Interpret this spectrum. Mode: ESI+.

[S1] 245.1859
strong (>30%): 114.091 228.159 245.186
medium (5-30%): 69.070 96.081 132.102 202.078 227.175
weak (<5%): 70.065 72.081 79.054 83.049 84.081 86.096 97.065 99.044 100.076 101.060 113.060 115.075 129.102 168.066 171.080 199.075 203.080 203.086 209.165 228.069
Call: Likely formula C12H24N2O3 ([M+H]+, ion C12H25N2O3+). (p = 0.98). Observed at 2.2 min.
Peaks:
  m/z 69.070 C5H9+
  m/z 72.081 C4H10N+
  m/z 96.081 C6H10N+
  m/z 114.091 C6H12NO+
  m/z 132.102 C6H14NO2+
  m/z 227.175 C12H23N2O2+
  m/z 228.159 C12H22NO3+
  m/z 245.186 C12H25N2O3+ precursor

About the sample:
MS platform: Orbitrap Exploris 120
Preparation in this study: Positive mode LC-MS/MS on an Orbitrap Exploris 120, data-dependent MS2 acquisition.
Run details: material: algal extract mixed with marine dissolved organic matter; method: positive mode, MS2, Orbitrap Exploris 120
Title: DOM Interlab LCMS Study - Lab 19
Keywords: Marine DOM, Algal Extract, Interlab LCMS Study
Repository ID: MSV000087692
